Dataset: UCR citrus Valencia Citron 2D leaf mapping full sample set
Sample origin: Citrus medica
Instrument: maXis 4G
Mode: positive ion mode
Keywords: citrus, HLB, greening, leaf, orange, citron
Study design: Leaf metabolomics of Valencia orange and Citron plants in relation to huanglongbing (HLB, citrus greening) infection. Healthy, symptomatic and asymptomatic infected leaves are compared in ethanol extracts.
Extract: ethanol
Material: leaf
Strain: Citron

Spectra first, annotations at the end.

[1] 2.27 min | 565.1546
283.061,5 [C16H11O5+]; 284.056,3; 285.066,4; 297.083,4 [C10H17O10+]; 313.016,3 [C12H9O10+]; 313.069,30 [C17H13O6+]; 314.072,7; 314.101,4; 337.067,8 [C19H13O6+]; 339.905,2; 349.876,3; 379.077,5; 397.093,10 [C21H17O8+]; 415.108,12 [C14H23O14+]; 420.945,5; 432.108,3; 433.113,37 [C21H21O10+]; 434.103,7; 435.128,2 [C21H23O10+]; 439.054,2; 548.178,3; 565.157,100 [precursor]
[2] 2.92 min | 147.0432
91.039,1; 91.055,8 [C7H7+ (loss of C2O2)]; 119.048,25 [C8H7O+ (loss of CO)]; 120.049,3; 130.008,1; 144.024,2; 147.043,100 [precursor]
[3] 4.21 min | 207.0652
121.064,3 [C8H9O+ (loss of C3H2O3)]; 144.995,2; 149.022,2 [C8H5O3+ (loss of C3H6O)]; 158.010,2; 163.036,2; 163.072,3; 164.046,10; 192.042,4; 192.066,3; 207.065,100 [precursor]
[4] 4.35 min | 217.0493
131.051,1; 146.035,1; 161.056,1; 173.059,1 [C11H9O2+ (loss of CO2)]; 174.030,6; 175.036,2; 177.010,1; 184.042,1; 202.026,33; 203.027,2; 217.050,100 [precursor]
[5] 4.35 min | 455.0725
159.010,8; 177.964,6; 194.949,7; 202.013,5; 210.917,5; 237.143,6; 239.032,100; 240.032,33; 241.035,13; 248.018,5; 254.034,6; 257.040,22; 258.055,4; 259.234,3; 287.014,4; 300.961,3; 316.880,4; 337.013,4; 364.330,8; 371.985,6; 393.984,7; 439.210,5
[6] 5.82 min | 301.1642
105.077,8; 107.084,25 [C8H11+]; 121.065,10 [C8H9O+]; 135.077,48; 136.085,8; 146.077,9; 163.075,100 [C10H11O2+]; 167.106,26 [C10H15O2+]; 180.993,10; 181.120,90 [C11H17O2+]; 182.124,14; 195.101,34 [C11H15O3+]; 209.120,27; 210.123,13; 237.093,12; 241.142,80 [C13H21O4+ (loss of C2H4O2)]; 255.121,15 [C13H19O5+ (loss of C2H6O)]; 269.141,19; 270.159,10; 270.938,16; 272.877,10; 277.066,10

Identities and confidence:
1 (565.1546): Likely formula C26H28O14 ([M+H]+, ion C26H29O14+). Estimated probability 0.99.
Candidates for C26H28O14 [M+H]+, with the chance of each: O=c1cc(-c2ccc(O)cc2)oc2c(C3OC(COC4OCC(O)C(O)C4O)C(O)C(O)C3O)c(O)cc(O)c12 (5%); O=c1c(-c2ccc(O)cc2)coc2c(C3OC(CO)C(O)C(OC4OCC(O)C(O)C4O)C3O)c(O)cc(O)c12 (5%); 8-C-Glucopyranosylgenistein 6''-O-apioside, O=c1c(-c2ccc(O)cc2)coc2c(C3OC(COC4OCC(O)(CO)C4O)C(O)C(O)C3O)c(O)cc(O)c12 (4%); O=c1cc(-c2ccc(O)cc2)oc2c(C3OC(CO)C(O)C(O)C3OC3OC(CO)C(O)C3O)c(O)cc(O)c12 (3%); other (83%)
2 (147.0432): The ion is C9H7O2+. Estimated probability 1.00.
3 (207.0652): Likely formula C11H10O4 ([M+H]+, ion C11H11O4+). Estimated probability 0.95.
Candidates for C11H10O4 [M+H]+, with the chance of each: Eugenin, COc1cc(O)c2c(=O)cc(C)oc2c1 (47%); 7-hydroxy-5-methoxy-3-methylchromen-2-one, COc1cc(O)cc2oc(=O)c(C)cc12 (8%); 5-hydroxy-7-methoxy-6-methylchromen-4-one, COc1cc2occc(=O)c2c(O)c1C (5%); other (40%)
4 (217.0493): [M+H]+ of Bergapten (C12H8O4); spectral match. COc1c2ccoc2cc2oc(=O)ccc12 The spectrum does not separate it from Isobergaptene (COc1cc2occc2c2oc(=O)ccc12). (Phenylpropanoids and polyketides / Coumarins and derivatives)
5 (455.0725): The ion is C24H16NaO8+. Class: Coumarins and derivatives.
6 (301.1642): Likely formula C15H24O6 ([M+H]+, ion C15H25O6+).
